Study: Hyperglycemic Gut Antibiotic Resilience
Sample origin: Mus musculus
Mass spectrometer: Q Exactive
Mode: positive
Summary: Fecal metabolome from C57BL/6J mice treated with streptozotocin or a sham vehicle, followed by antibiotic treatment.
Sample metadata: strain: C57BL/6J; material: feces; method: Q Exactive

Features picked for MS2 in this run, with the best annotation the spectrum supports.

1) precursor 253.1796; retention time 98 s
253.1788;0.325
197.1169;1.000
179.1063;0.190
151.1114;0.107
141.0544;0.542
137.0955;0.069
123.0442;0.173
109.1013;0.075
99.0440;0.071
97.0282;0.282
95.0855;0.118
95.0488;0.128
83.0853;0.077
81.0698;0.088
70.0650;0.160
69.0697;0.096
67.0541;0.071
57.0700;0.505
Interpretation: C15H25O3+ fits the precursor and fragments; [M+H]+ of C15H24O3. Structure not assigned.
Annotated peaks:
57.0700: C4H9+ loss of C11H16O3
67.0541: C5H7+ loss of C10H18O3
69.0697: C5H9+ loss of C10H16O3
81.0698: C6H9+ loss of C9H16O3
83.0853: C6H11+ loss of C9H14O3
95.0488: C6H7O+ loss of C9H18O2
95.0855: C7H11+ loss of C8H14O3
97.0282: C5H5O2+ loss of C10H20O
99.0440: C5H7O2+ loss of C10H18O
109.1013: C8H13+ loss of C7H12O3
123.0442: C7H7O2+ loss of C8H18O
137.0955: C9H13O+ loss of C6H12O2
141.0544: C7H9O3+ loss of C8H16
151.1114: C10H15O+ loss of C5H10O2
179.1063: C11H15O2+ loss of C4H10O
197.1169: C11H17O3+ loss of C4H8
253.1788: C15H25O3+ (precursor)

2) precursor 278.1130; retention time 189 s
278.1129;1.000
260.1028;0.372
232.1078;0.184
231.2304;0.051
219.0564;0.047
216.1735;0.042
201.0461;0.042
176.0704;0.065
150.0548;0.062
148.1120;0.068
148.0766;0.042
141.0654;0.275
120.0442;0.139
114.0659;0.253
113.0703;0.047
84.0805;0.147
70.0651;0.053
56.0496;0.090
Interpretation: Composition C13H16N3O4+; not identified further. (p = 1.00).
Annotated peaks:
56.0496: C3H6N+
70.0651: C4H8N+
84.0805: C5H10N+ loss of C8H6N2O4
113.0703: C5H9N2O+ loss of C8H7NO3
114.0659: C4H8N3O+ loss of C9H8O3
120.0442: C7H6NO+ loss of C6H10N2O3
141.0654: C6H9N2O2+ loss of C7H7NO2
148.1120: C10H14N+ loss of C3H2N2O4
150.0548: C8H8NO2+ loss of C5H8N2O2
176.0704: C10H10NO2+ loss of C3H6N2O2
232.1078: C12H14N3O2+ loss of CH2O2
260.1028: C13H14N3O3+ loss of H2O
278.1129: C13H16N3O4+ (precursor)

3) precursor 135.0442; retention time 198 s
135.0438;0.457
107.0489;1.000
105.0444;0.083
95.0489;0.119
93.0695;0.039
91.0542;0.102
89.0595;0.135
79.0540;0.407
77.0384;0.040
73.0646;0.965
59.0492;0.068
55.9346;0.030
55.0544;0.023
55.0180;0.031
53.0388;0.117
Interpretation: Composition C8H7O2+; not identified further. (p = 1.00).
Annotated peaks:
53.0388: C4H5+ loss of C4H2O2
77.0384: C6H5+ loss of C2H2O2
79.0540: C6H7+ loss of C2O2
91.0542: C7H7+ loss of CO2
107.0489: C7H7O+ loss of CO
135.0438: C8H7O2+ (precursor)

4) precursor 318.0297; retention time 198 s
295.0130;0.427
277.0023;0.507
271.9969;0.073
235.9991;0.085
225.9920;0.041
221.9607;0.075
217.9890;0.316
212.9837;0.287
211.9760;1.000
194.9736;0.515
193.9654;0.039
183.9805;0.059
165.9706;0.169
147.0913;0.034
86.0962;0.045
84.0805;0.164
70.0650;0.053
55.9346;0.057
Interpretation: The ion is best explained as C8H11ClF2N3O6+.
Annotated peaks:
70.0650: C4H8N+
84.0805: C5H10N+
194.9736: C5HF2O6+ loss of C3H10ClN3
277.0023: C6H8ClF2N2O6+ loss of C2H3N

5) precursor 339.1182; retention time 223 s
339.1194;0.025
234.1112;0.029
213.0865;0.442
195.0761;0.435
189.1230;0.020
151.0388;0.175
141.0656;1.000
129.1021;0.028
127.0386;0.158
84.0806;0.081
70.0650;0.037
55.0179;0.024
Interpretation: Ion C15H19N2O7+; neutral C15H18N2O7, RDBE 8; structure open.
Annotated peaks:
84.0806: C5H10N+
127.0386: C6H7O3+
141.0656: C6H9N2O2+ loss of C9H10O5
151.0388: C8H7O3+ loss of C7H12N2O4
195.0761: C9H11N2O3+ loss of C6H8O4
213.0865: C9H13N2O4+ loss of C6H6O3
339.1194: C15H19N2O7+ (precursor)

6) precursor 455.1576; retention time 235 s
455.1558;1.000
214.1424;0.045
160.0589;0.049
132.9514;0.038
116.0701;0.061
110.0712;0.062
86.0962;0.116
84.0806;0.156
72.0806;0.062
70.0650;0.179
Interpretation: Likely formula C22H28N2O6 ([M+K]+, ion C22H28KN2O6+). Class: Phenols. Another ion of the same compound would help confirm this. (p = 0.92).
Annotated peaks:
70.0650: C4H8N+
72.0806: C4H10N+
84.0806: C5H10N+
86.0962: C5H12N+
116.0701: C5H10NO2+
214.1424: C11H20NO3+
455.1558: C22H28KN2O6+ (precursor)

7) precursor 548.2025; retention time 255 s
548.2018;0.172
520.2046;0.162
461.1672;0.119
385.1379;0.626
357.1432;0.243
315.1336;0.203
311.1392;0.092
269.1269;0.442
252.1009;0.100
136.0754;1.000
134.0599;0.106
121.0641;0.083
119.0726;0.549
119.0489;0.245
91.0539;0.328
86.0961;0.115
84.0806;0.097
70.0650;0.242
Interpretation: Likely formula C29H29N3O8 ([M+H]+, ion C29H30N3O8+). Class: Carboxylic acids and derivatives. (p = 0.96).
Annotated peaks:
70.0650: C4H8N+
84.0806: C5H10N+
86.0961: C5H12N+
91.0539: C7H7+
119.0489: C8H7O+
119.0726: C8H9N+•
121.0641: C8H9O+
134.0599: C8H8NO+
136.0754: C8H10NO+
252.1009: C16H14NO2+
269.1269: C16H17N2O2+
311.1392: C18H19N2O3+
315.1336: C17H19N2O4+
357.1432: C19H21N2O5+ loss of C10H9NO3
385.1379: C20H21N2O6+ loss of C9H9NO2
520.2046: C28H30N3O7+ loss of CO
548.2018: C29H30N3O8+ (precursor)
Candidates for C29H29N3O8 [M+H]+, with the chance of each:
CC(=O)NC1Cc2cccc(c2)Oc2cc(ccc2O)CC(C(=O)O)NC(=O)C(Cc2ccc(O)cc2)NC1=O 0.26
CC(=O)NC1Cc2ccc(cc2)Oc2cc(ccc2O)CC(C(=O)O)N=C(O)C(Cc2ccc(O)cc2)N=C1O 0.19
CC(=O)NC1Cc2ccc(O)c(c2)Oc2ccc(cc2)CC(C(=O)O)NC(=O)C(Cc2ccc(O)cc2)NC1=O (in silico) 0.03
other 0.52

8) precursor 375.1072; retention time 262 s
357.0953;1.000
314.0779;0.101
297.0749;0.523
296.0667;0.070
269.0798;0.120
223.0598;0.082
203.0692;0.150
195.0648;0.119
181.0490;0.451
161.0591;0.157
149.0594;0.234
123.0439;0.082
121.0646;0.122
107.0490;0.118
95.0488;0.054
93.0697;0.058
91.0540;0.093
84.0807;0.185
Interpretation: Formula only (level 4): C19H18O8, [M+H]+.
Annotated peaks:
91.0540: C7H7+
93.0697: C7H9+
95.0488: C6H7O+
107.0490: C7H7O+
121.0646: C8H9O+
123.0439: C7H7O2+
149.0594: C9H9O2+
161.0591: C10H9O2+
181.0490: C9H9O4+ loss of C10H10O4
195.0648: C10H11O4+ loss of C9H8O4
203.0692: C12H11O3+ loss of C7H8O5
223.0598: C11H11O5+ loss of C8H8O3
269.0798: C16H13O4+ loss of C3H6O4
297.0749: C17H13O5+ loss of C2H6O3
314.0779: C17H14O6+•
357.0953: C19H17O7+ loss of H2O
